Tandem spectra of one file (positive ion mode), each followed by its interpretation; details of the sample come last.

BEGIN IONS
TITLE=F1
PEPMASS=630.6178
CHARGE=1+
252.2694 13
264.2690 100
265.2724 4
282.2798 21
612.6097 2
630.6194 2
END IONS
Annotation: Fragments are those of a ceramide. Mass fits Cer 18:1;O2/24:1, C42H81NO3, as [M+H-H2O]+. Double-bond positions are not determined. Observed at 1474 s.
Assigned peaks: m/z 630.6194 precursor; m/z 282.2798 C18H36NO+; m/z 264.2690 C18H34N+; m/z 252.2694 C17H34N+

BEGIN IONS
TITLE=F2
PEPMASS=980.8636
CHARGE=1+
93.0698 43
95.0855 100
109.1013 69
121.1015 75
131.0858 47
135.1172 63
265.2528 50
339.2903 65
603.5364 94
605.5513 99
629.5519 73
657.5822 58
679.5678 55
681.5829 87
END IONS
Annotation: Ion formula C63H114NO6+; adduct and structure open. Class: Glycerolipids. Observed at 1723 s.
Assigned peaks: m/z 681.5829 C45H77O4+; m/z 679.5678 C45H75O4+; m/z 657.5822 C43H77O4+; m/z 629.5519 C41H73O4+; m/z 605.5513 C39H73O4+; m/z 603.5364 C39H71O4+; m/z 339.2903 C21H39O3+; m/z 265.2528 C18H33O+; m/z 135.1172 C10H15+; m/z 131.0858 C10H11+; m/z 121.1015 C9H13+; m/z 109.1013 C8H13+; m/z 95.0855 C7H11+; m/z 93.0698 C7H9+

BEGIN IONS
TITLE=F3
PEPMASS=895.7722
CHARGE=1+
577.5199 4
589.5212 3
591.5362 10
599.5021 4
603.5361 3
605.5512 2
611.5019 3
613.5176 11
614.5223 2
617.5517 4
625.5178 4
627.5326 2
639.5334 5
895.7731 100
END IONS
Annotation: Ion C56H104NaO6+, likely [M+Na]+ of C56H104O6; structure open. Class: Glycerolipids. Observed at 1718 s.
Assigned peaks: m/z 895.7731 precursor; m/z 639.5334 C40H72NaO4+; m/z 627.5326 C39H72NaO4+; m/z 625.5178 C39H70NaO4+; m/z 617.5517 C40H73O4+; m/z 611.5019 C38H68NaO4+; m/z 603.5361 C39H71O4+; m/z 591.5362 C38H71O4+; m/z 589.5212 C38H69O4+; m/z 577.5199 C37H69O4+

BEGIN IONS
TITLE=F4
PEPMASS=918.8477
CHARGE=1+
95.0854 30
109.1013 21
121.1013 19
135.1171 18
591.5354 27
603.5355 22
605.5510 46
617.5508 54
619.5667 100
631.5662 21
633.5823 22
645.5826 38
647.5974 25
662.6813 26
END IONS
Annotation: Ion formula C58H112NO6+; adduct and structure open. Class: Glycerolipids. Observed at 1760 s.
Assigned peaks: m/z 662.6813 C44H88NO2+; m/z 647.5974 C42H79O4+; m/z 645.5826 C42H77O4+; m/z 633.5823 C41H77O4+; m/z 631.5662 C41H75O4+; m/z 619.5667 C40H75O4+; m/z 617.5508 C40H73O4+; m/z 605.5510 C39H73O4+; m/z 603.5355 C39H71O4+; m/z 591.5354 C38H71O4+; m/z 135.1171 C10H15+; m/z 121.1013 C9H13+; m/z 109.1013 C8H13+; m/z 95.0854 C7H11+

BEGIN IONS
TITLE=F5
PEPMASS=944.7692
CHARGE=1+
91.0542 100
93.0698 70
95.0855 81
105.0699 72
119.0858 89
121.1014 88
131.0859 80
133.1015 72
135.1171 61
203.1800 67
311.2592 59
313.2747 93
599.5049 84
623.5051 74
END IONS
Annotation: Level 3: TG 58:10 | C61H98O6 | [M+NH4]+. Observed at 1612 s.
Assigned peaks: m/z 623.5051 C41H67O4+; m/z 599.5049 C39H67O4+; m/z 313.2747 C19H37O3+; m/z 311.2592 C19H35O3+; m/z 203.1800 C15H23+; m/z 135.1171 C10H15+; m/z 133.1015 C10H13+; m/z 131.0859 C10H11+; m/z 121.1014 C9H13+; m/z 119.0858 C9H11+; m/z 105.0699 C8H9+; m/z 95.0855 C7H11+; m/z 93.0698 C7H9+; m/z 91.0542 C7H7+

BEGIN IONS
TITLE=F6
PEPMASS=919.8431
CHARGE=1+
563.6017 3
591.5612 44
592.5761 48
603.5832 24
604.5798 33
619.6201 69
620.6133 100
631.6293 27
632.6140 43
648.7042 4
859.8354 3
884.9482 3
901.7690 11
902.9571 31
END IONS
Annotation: Ion formula C57H111N2O6+; adduct and structure open. Another ion of the same compound would help confirm this. Observed at 1734 s.
Assigned peaks: m/z 603.5832 C39H75N2O2+

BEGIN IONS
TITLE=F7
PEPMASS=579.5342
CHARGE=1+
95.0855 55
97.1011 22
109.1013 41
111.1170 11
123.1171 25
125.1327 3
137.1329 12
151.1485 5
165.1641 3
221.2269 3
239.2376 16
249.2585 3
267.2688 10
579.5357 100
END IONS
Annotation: Ion formula C37H71O4+; adduct and structure open. Class: Glycerolipids. Observed at 1460 s.
Assigned peaks: m/z 579.5357 precursor; m/z 267.2688 C18H35O+; m/z 249.2585 C18H33+; m/z 239.2376 C16H31O+; m/z 221.2269 C16H29+; m/z 165.1641 C12H21+; m/z 151.1485 C11H19+; m/z 137.1329 C10H17+; m/z 125.1327 C9H17+; m/z 123.1171 C9H15+; m/z 111.1170 C8H15+; m/z 109.1013 C8H13+; m/z 97.1011 C7H13+; m/z 95.0855 C7H11+

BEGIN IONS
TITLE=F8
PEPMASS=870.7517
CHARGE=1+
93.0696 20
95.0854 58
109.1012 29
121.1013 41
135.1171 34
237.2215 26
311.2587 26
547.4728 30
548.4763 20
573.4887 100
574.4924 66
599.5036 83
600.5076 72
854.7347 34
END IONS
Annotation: Level 3: TG 52:5 | C55H96O6 | [M+NH4]+. Observed at 1614 s.
Assigned peaks: m/z 854.7347 C55H98O6+•; m/z 599.5036 C39H67O4+; m/z 573.4887 C37H65O4+; m/z 547.4728 C35H63O4+; m/z 311.2587 C19H35O3+; m/z 237.2215 C16H29O+; m/z 135.1171 C10H15+; m/z 121.1013 C9H13+; m/z 109.1012 C8H13+; m/z 95.0854 C7H11+; m/z 93.0696 C7H9+

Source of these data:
Organism or sample type: Homo sapiens
Acquired on: LTQ Orbitrap Velos
Study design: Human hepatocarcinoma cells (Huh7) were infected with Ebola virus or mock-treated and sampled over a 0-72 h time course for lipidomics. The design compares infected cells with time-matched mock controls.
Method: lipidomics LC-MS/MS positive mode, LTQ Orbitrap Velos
Extract: chloroform/methanol lipid phase (MPLEx)
Material: hepatocarcinoma cell line cells
Treatment: Ebola virus infection
Time: 8 h
Study: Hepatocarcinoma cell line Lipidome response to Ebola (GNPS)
